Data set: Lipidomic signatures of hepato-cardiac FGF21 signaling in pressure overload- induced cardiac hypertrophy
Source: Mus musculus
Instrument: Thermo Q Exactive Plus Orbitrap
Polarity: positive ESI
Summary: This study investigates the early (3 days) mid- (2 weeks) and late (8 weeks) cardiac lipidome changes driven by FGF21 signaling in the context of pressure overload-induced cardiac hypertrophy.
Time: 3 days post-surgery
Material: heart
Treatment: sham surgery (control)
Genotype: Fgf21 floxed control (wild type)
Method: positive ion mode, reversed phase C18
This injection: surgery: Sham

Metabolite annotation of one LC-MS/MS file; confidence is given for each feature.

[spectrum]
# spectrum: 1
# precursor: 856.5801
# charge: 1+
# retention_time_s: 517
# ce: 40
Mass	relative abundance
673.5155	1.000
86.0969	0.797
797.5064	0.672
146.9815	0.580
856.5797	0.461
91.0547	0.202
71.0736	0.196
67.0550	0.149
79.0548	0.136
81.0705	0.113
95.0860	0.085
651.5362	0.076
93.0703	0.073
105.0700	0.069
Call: Ion C48H84NNaO8P+, likely [M+Na]+ of C48H84NO8P; structure open. Class: Glycerophospholipids.
Assigned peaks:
67.0550 = C5H7+
79.0548 = C6H7+
81.0705 = C6H9+
86.0969 = C5H12N+
91.0547 = C7H7+
93.0703 = C7H9+
95.0860 = C7H11+
105.0700 = C8H9+
146.9815 = C2H5NaO4P+
856.5797 = precursor

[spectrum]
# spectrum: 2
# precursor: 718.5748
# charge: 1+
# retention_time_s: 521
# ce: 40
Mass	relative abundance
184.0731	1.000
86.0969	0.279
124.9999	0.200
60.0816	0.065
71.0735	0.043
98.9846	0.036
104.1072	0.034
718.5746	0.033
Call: [M+H]+ of PC O-32:1, C40H80NO7P (rule-based lipid annotation).
Assigned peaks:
60.0816 = C3H10N+
86.0969 = C5H12N+
124.9999 = C2H6O4P+
184.0731 = C5H15NO4P+
718.5746 = precursor

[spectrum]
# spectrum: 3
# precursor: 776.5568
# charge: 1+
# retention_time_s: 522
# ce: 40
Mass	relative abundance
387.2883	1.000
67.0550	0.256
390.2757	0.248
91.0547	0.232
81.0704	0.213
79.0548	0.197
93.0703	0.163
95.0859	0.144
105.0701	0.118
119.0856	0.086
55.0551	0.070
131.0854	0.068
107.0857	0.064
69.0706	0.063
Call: The ion is C45H79NO7P+. Class: Glycerophospholipids.
Assigned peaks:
55.0551 = C4H7+
67.0550 = C5H7+
69.0706 = C5H9+
79.0548 = C6H7+
81.0704 = C6H9+
91.0547 = C7H7+
93.0703 = C7H9+
95.0859 = C7H11+
105.0701 = C8H9+
107.0857 = C8H11+
119.0856 = C9H11+
131.0854 = C10H11+
387.2883 = C25H39O3+
390.2757 = C20H41NO4P+

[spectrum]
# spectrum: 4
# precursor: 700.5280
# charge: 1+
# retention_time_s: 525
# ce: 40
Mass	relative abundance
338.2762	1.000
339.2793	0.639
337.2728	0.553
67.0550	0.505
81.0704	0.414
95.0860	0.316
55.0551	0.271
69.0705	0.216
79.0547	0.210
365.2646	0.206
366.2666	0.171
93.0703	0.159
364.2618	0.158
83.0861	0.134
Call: The ion is C39H75NO7P+. Class: Glycerophospholipids.
Assigned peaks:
55.0551 = C4H7+
67.0550 = C5H7+
69.0705 = C5H9+
79.0547 = C6H7+
81.0704 = C6H9+
83.0861 = C6H11+
93.0703 = C7H9+
95.0860 = C7H11+
337.2728 = C21H37O3+
364.2618 = C18H39NO4P+
366.2666 = C21H36NO4+

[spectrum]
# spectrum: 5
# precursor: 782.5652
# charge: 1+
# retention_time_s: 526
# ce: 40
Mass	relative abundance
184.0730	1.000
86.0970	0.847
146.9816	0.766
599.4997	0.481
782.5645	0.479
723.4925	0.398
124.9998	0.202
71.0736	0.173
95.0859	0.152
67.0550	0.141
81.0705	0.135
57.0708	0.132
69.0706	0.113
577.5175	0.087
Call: Best ion formula, uncertain: C42H82NNaO8P+.
Assigned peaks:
57.0708 = C4H9+
67.0550 = C5H7+
69.0706 = C5H9+
81.0705 = C6H9+
86.0970 = C5H12N+
95.0859 = C7H11+
146.9816 = C2H5NaO4P+
723.4925 = C39H73NaO8P+ loss of C3H9N
782.5645 = precursor

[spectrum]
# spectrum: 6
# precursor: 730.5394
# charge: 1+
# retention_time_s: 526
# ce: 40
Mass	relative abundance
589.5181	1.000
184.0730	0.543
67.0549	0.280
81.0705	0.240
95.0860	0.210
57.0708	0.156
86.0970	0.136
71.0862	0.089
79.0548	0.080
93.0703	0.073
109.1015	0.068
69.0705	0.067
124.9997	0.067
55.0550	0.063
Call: The ion is C40H77NO8P+. Class: Glycerophospholipids.
Assigned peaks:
55.0550 = C4H7+
57.0708 = C4H9+
67.0549 = C5H7+
69.0705 = C5H9+
71.0862 = C5H11+
79.0548 = C6H7+
81.0705 = C6H9+
86.0970 = C5H12N+
93.0703 = C7H9+
95.0860 = C7H11+
109.1015 = C8H13+
124.9997 = C2H6O4P+
184.0730 = C5H15NO4P+
589.5181 = C38H69O4+

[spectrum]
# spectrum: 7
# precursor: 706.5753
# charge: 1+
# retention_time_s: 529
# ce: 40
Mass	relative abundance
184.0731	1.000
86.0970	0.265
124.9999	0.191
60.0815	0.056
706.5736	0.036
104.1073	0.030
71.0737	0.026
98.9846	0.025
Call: Level 3: PC O-31:0 | C39H80NO7P | [M+H]+.
Assigned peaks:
60.0815 = C3H10N+
86.0970 = C5H12N+
124.9999 = C2H6O4P+
184.0731 = C5H15NO4P+
706.5736 = precursor

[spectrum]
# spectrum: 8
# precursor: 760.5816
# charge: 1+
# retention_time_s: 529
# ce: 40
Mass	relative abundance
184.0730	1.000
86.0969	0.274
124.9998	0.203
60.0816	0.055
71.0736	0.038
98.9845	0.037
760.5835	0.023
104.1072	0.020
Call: phosphatidylcholine; PC 34:1; C42H82NO8P; [M+H]+.
Assigned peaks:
60.0816 = C3H10N+
86.0969 = C5H12N+
124.9998 = C2H6O4P+
184.0730 = C5H15NO4P+
760.5835 = precursor

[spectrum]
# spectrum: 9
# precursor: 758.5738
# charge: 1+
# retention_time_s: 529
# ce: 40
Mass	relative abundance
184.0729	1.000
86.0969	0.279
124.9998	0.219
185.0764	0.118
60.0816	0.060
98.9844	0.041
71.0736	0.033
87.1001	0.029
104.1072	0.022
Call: [M+H]+ of PC 34:2, C42H80NO8P.
Assigned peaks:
60.0816 = C3H10N+
86.0969 = C5H12N+
98.9844 = H4O4P+
124.9998 = C2H6O4P+
184.0729 = C5H15NO4P+

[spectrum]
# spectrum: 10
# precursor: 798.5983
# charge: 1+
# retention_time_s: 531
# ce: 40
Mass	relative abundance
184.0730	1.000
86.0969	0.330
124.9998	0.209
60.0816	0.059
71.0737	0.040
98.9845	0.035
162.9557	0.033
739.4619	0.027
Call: The ion is C45H85NO8P+.
Assigned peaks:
60.0816 = C3H10N+
86.0969 = C5H12N+
124.9998 = C2H6O4P+
184.0730 = C5H15NO4P+

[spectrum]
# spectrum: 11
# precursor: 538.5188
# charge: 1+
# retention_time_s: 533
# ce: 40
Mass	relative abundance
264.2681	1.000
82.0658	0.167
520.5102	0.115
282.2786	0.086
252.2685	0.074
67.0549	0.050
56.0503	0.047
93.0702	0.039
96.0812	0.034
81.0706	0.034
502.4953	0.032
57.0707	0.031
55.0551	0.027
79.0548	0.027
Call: Level 3: Cer 18:1;O2/16:0 | C34H67NO3 | [M+H]+.
Assigned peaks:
56.0503 = C3H6N+
67.0549 = C5H7+
82.0658 = C5H8N+
252.2685 = C17H34N+
264.2681 = C18H34N+
282.2786 = C18H36NO+
520.5102 = C34H66NO2+ loss of H2O

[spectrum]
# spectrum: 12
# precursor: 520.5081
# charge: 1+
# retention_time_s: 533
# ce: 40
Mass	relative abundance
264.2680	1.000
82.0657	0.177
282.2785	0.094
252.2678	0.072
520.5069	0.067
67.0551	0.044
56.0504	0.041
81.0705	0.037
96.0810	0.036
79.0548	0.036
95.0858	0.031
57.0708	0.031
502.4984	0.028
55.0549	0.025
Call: Fragments are those of a ceramide. Mass fits Cer 18:1;O2/16:0, C34H67NO3, as [M+H-H2O]+.
Assigned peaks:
56.0504 = C3H6N+
67.0551 = C5H7+
82.0657 = C5H8N+
264.2680 = C18H34N+
282.2785 = C18H36NO+
520.5069 = precursor
